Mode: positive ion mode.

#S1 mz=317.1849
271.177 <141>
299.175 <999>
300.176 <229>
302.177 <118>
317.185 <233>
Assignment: C18H25N2O3+; most likely C18H24N2O3 as [M+H]+. No structure assigned. Estimated probability 0.82. RT = 849 s.
Annotated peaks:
317.185 = C18H25N2O3+ precursor
299.175 = C18H23N2O2+ (H2O lost)
271.177 = C17H23N2O+ (CH2O2 lost)

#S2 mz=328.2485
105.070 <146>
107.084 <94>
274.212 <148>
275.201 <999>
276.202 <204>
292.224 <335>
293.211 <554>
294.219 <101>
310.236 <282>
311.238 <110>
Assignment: Composition C18H34NO4+; not identified further. Estimated probability 0.99. RT = 851 s.
Annotated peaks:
310.236 = C18H32NO3+ (H2O lost)
293.211 = C18H29O3+ (H2O + NH3 lost)
292.224 = C18H30NO2+ (2 H2O lost)
275.201 = C18H27O2+ (2 H2O + NH3 lost)
107.084 = C8H11+
105.070 = C8H9+

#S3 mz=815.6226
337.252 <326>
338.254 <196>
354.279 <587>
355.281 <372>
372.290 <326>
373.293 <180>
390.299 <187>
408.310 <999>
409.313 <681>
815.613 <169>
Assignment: Composition C48H83N2O8+; not identified further. Estimated probability 0.92. RT = 866 s.
Possible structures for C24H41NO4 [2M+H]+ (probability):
30% CC(CCC(N)=O)C1CCC2C3C(O)CC4CC(O)CCC4(C)C3CC(O)C12C
70% something else
Annotated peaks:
815.613 = C48H83N2O8+ precursor
408.310 = C24H42NO4+
390.299 = C24H40NO3+
373.293 = C21H41O5+
372.290 = C24H38NO2+
355.281 = C21H39O4+
354.279 = C24H36NO+
338.254 = C16H36NO6+
337.252 = C24H33O+

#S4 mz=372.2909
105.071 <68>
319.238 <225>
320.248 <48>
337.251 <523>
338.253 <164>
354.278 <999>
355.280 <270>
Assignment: Composition C24H38NO2+; not identified further. Class: Steroids and steroid derivatives. Estimated probability 0.97. Co-elutes with S3, which gives this ion as a fragment: possibly formed in the source. RT = 867 s.
Annotated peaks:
354.278 = C24H36NO+ (H2O lost)
337.251 = C24H33O+ (H2O + NH3 lost)
319.238 = C24H31+ (2 H2O + NH3 lost)
105.071 = C8H9+

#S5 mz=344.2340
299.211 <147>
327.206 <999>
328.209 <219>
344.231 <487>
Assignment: C20H30N3O2+; most likely C20H29N3O2 as [M+H]+. No structure assigned. Estimated probability 0.96. RT = 869 s.
Annotated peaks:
344.231 = C20H30N3O2+ precursor
327.206 = C20H27N2O2+ (NH3 lost)
299.211 = C19H27N2O+ (CH3NO lost)

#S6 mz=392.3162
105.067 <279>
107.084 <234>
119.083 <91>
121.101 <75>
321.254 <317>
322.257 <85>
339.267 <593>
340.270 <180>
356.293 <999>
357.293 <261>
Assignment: C24H42NO3+; most likely C24H41NO3 as [M+H]+. No structure assigned. Estimated probability 0.97. RT = 881 s.
Possible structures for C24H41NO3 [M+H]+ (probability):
12% CC(CCC(N)=O)C1CCC2C3CCC4CC(O)CCC4(C)C3CC(O)C12C
11% CC(CCC(N)=O)C1CCC2C3C(O)CC4CC(O)CCC4(C)C3CCC12C
4% CC(CCC(N)=O)C1CCC2C3CC(O)C4CC(O)CCC4(C)C3CCC12C (in silico)
73% something else
Annotated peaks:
356.293 = C24H38NO+ (2 H2O lost)
339.267 = C24H35O+ (2 H2O + NH3 lost)
321.254 = C24H33+ (H9NO3 lost)
121.101 = C9H13+
119.083 = C9H11+
107.084 = C8H11+

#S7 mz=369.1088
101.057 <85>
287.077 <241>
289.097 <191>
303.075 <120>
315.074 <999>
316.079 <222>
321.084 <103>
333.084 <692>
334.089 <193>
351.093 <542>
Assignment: C19H17N2O6+; most likely C19H16N2O6 as [M+H]+. No structure assigned. Estimated probability 0.95. RT = 882 s.
Annotated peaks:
351.093 = C19H15N2O5+ (H2O lost)
333.084 = C19H13N2O4+ (2 H2O lost)
321.084 = C18H13N2O4+ (CH4O2 lost)
315.074 = C19H11N2O3+ (3 H2O lost)
303.075 = C18H11N2O3+ (CH6O3 lost)
289.097 = C18H13N2O2+ (CH4O4 lost)

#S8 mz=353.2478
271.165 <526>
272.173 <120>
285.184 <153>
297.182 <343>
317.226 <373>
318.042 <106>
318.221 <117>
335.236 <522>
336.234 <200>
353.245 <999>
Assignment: Composition C24H33O2+; not identified further. Possibly formed in the source. Estimated probability 0.97. RT = 904 s.
Annotated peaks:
353.245 = C24H33O2+ precursor
335.236 = C24H31O+ (H2O lost)
317.226 = C24H29+ (2 H2O lost)
297.182 = C20H25O2+ (C4H8 lost)
285.184 = C19H25O2+ (C5H8 lost)
271.165 = C18H23O2+ (C6H10 lost)

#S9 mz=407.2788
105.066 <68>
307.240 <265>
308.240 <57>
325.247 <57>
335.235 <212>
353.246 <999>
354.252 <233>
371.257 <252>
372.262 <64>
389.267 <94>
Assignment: Composition C24H39O5+; not identified further. Estimated probability 1.00. RT = 908 s.
Annotated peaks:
389.267 = C24H37O4+ (H2O lost)
371.257 = C24H35O3+ (2 H2O lost)
353.246 = C24H33O2+ (3 H2O lost)
335.235 = C24H31O+ (H8O4 lost)
307.240 = C23H31+ (CH8O5 lost)

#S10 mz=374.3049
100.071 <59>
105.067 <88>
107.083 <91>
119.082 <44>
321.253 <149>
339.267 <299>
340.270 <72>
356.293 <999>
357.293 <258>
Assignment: Composition C24H40NO2+; not identified further. Estimated probability 0.99. RT = 939 s.
Possible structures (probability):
30% CC(CCC(N)=O)C1CCC2C3CC=C4CC(O)CCC4(C)C3CCC12C as [M+H]+
12% CC(CCC(N)=O)C1CCC2C3CCC4CC(O)CCC4(C)C3CC(O)C12C as [M+H-H2O]+
58% something else
Annotated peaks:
356.293 = C24H38NO+ (H2O lost)
339.267 = C24H35O+ (H2O + NH3 lost)
321.253 = C24H33+ (2 H2O + NH3 lost)

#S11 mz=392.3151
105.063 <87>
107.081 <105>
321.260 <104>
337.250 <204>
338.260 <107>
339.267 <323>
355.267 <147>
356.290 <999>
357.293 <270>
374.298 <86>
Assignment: C24H42NO3+; most likely C24H41NO3 as [M+H]+. No structure assigned. Class: Steroids and steroid derivatives. Estimated probability 0.94. RT = 940 s.
Possible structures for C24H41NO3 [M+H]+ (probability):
12% CC(CCC(N)=O)C1CCC2C3CCC4CC(O)CCC4(C)C3CC(O)C12C
11% CC(CCC(N)=O)C1CCC2C3C(O)CC4CC(O)CCC4(C)C3CCC12C
4% CC(CCC(N)=O)C1CCC2C3CC(O)C4CC(O)CCC4(C)C3CCC12C (in silico)
73% something else
Annotated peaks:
356.290 = C24H38NO+ (2 H2O lost)
339.267 = C24H35O+ (2 H2O + NH3 lost)
321.260 = C24H33+ (H9NO3 lost)

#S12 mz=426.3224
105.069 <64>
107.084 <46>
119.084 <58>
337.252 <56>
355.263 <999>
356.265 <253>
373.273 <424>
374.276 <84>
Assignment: Neutral formula C24H40O5 ([M+NH4]+); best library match cholic acid, SMILES OC1CCC2(C)C(C1)CC(O)C1C2CC(O)C2(C)C(C(C)CCC(=O)O)CCC12. RT = 990 s.
Annotated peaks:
373.273 = C24H37O3+ (2 H2O + NH3 lost)
355.263 = C24H35O2+ (H9NO3 lost)
337.252 = C24H33O+ (H11NO4 lost)
119.084 = C9H11+
107.084 = C8H11+
105.069 = C8H9+

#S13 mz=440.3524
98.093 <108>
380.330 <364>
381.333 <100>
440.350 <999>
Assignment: C29H46NO2+; most likely C29H45NO2 as [M+H]+. No structure assigned. Estimated probability 0.98. RT = 1000 s.
Possible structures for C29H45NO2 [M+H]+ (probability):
10% CC(=O)OC1CCC2(C)C(=CCC3C2CCC2(C)C3CC3C2C(C)C2CCC(C)CN23)C1
3% CC(=O)OC1CC2C3CC=C4CC=CCC4(C)C3CCC2(C)C1C(C)C1CCC(C)CN1 (in silico)
87% something else
Annotated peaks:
440.350 = C29H46NO2+ precursor
380.330 = C27H42N+ (C2H4O2 lost)

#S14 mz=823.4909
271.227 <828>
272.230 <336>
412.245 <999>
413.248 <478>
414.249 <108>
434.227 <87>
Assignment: Composition C36H77N2O14P2+; not identified further. Estimated probability 0.97. RT = 1025 s

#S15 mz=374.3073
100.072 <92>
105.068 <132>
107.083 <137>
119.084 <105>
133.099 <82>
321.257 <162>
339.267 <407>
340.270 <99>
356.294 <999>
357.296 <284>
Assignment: Ion formula probably C24H40NO2+. This ion alone may not settle the call. Estimated probability 0.88. RT = 1028 s.
Annotated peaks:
356.294 = C24H38NO+ (H2O lost)
339.267 = C24H35O+ (H2O + NH3 lost)
321.257 = C24H33+ (2 H2O + NH3 lost)
133.099 = C10H13+
119.084 = C9H11+
107.083 = C8H11+
105.068 = C8H9+

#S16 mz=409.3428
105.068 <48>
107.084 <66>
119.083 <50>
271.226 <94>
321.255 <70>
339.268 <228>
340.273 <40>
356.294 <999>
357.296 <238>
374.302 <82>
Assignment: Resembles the [M+NH4]+ spectrum of ChenoDeoxyCholic acid (CC(CCC(=O)O)C1CCC2C3C(O)CC4CC(O)CCC4(C)C3CCC12C, m/z 410.3265); the precursor differs by +HN -O. Formula C24H41NO3, [M+NH4]+. Likely change: O replaced by NH (such as acid to amide). The formula is firmer than the structure. RT = 1030 s.
Annotated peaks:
374.302 = C24H40NO2+ (H2O + NH3 lost)
356.294 = C24H38NO+ (2 H2O + NH3 lost)
321.255 = C19H33N2O2+ (C5H12O lost)
119.083 = C9H11+
107.084 = C8H11+
105.068 = C8H9+

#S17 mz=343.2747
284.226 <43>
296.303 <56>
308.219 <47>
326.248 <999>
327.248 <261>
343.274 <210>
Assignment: Composition C22H35N2O+; not identified further. This ion alone may not settle the call. Estimated probability 0.95. RT = 1179 s.
Annotated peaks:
343.274 = C22H35N2O+ precursor
326.248 = C22H32NO+ (NH3 lost)

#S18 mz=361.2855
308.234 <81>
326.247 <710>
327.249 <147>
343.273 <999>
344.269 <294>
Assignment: Composition C22H37N2O2+; not identified further. Estimated probability 0.98. RT = 1180 s.
Annotated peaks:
343.273 = C22H35N2O+ (H2O lost)
326.247 = C22H32NO+ (H2O + NH3 lost)
308.234 = C22H30N+ (2 H2O + NH3 lost)

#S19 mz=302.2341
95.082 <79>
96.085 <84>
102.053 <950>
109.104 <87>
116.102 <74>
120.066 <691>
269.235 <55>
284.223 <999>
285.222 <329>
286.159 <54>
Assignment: C16H32NO4+; most likely C16H31NO4 as [M+H]+. No structure assigned. Estimated probability 0.91. RT = 1184 s.
Possible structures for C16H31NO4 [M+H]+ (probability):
10% Thr-C12:0, CCCCCCCCCCCC(=O)NC(C(=O)O)C(C)O
90% something else
Annotated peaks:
284.223 = C16H30NO3+ (H2O lost)
120.066 = C4H10NO3+ (C12H22O lost)
102.053 = C4H8NO2+

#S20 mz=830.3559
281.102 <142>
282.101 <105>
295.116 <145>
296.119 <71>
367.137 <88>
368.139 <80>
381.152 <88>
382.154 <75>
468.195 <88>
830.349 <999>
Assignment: Unknown. RT = 1202 s

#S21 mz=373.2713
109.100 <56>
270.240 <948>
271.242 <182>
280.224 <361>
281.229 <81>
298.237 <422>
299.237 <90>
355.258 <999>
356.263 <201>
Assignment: C19H37N2O5+; most likely C19H36N2O5 as [M+H]+. No structure assigned. Estimated probability 0.97. RT = 1215 s.
Annotated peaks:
355.258 = C19H35N2O4+ (H2O lost)
298.237 = C17H32NO3+ (C2H5NO2 lost)
280.224 = C17H30NO2+ (C2H7NO3 lost)
270.240 = C16H32NO2+ (C3H5NO3 lost)
109.100 = C8H13+

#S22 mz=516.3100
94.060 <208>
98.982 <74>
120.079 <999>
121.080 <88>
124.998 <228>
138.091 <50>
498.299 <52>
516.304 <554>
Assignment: Unassigned. RT = 1218 s

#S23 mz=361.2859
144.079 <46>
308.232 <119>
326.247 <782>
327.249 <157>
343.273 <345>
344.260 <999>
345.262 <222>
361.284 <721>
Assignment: Ion C22H37N2O2+; neutral C22H36N2O2, RDBE 6; structure open. RT = 1221 s.
Annotated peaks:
361.284 = C22H37N2O2+ precursor
344.260 = C22H34NO2+ (NH3 lost)
343.273 = C22H35N2O+ (H2O lost)
326.247 = C22H32NO+ (H2O + NH3 lost)
308.232 = C22H30N+ (2 H2O + NH3 lost)
144.079 = C10H10N+

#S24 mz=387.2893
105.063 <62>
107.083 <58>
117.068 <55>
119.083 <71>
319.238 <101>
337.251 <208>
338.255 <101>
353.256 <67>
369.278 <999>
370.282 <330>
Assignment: Composition C25H39O3+; not identified further. Class: Steroids and steroid derivatives. Estimated probability 0.98. RT = 1226 s.
Annotated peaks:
369.278 = C25H37O2+ (H2O lost)
337.251 = C24H33O+ (CH6O2 lost)
319.238 = C24H31+ (CH8O3 lost)
117.068 = C9H9+
107.083 = C8H11+

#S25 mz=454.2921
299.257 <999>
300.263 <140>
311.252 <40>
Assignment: Composition C21H45NO7P+; not identified further. Estimated probability 1.00. RT = 1232 s.
Annotated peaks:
299.257 = C18H35O3+ (C3H10NO4P lost)

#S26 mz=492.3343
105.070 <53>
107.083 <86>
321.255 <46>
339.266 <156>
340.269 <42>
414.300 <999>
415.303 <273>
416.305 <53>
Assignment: C28H46NO6+; most likely C28H45NO6 as [M+H]+. No structure assigned. Estimated probability 0.96. RT = 1247 s.
Possible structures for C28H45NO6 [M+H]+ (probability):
9% CC(=O)OC1CCC2(C)C(CCC3C2CC(O)C2(C)C(C(C)CCC(=O)NCC(=O)O)CCC32)C1 (in silico)
3% CC(=O)OC1CCC2(C)C(C1)CC(O)C1C2CCC2(C)C(C(C)CCC(=O)NCC(=O)O)CCC12 (in silico)
88% something else
Annotated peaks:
414.300 = C26H40NO3+ (C2H6O3 lost)
339.266 = C24H35O+ (C4H11NO5 lost)
105.070 = C8H9+

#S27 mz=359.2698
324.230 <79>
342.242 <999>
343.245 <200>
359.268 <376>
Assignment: Level 4: C22H35N2O2+. RT = 1250 s.
Annotated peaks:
359.268 = C22H35N2O2+ precursor
342.242 = C22H32NO2+ (NH3 lost)
324.230 = C22H30NO+ (H2O + NH3 lost)

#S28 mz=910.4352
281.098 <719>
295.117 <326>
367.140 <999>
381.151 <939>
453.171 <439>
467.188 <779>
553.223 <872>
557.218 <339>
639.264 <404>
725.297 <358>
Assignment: No confident match or formula. RT = 1256 s

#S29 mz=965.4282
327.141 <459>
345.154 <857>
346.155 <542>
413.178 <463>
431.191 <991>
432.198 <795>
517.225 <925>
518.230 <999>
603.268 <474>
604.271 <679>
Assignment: No annotation. RT = 1260 s

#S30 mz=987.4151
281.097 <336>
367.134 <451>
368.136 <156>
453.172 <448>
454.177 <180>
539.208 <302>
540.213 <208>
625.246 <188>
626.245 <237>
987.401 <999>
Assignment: C44H68NaO23+; most likely C44H68O23 as [M+Na]+. No structure assigned. Estimated probability 0.93. RT = 1269 s.
Possible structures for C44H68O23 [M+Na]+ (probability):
20% CC(O)CC(=O)OC(C)CC(=O)OC(C)CC(=O)OC(C)CC(=O)OC(C)CC(=O)OC(C)CC(=O)OC(C)CC(=O)OC(C)CC(=O)OC(C)CC(=O)OC(C)CC(=O)OC(C)CC(=O)O (in silico)
80% something else

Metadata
Sample origin: Bacteria (unidentified marine isolate)
MS platform: micrOTOF-Q II
Sample: medium: A1 liquid medium; material: bacterial culture extract; extract: ethyl acetate; insecticidal activity class: B; method: C18 reverse phase, ESI positive, micrOTOF-Q II
Study: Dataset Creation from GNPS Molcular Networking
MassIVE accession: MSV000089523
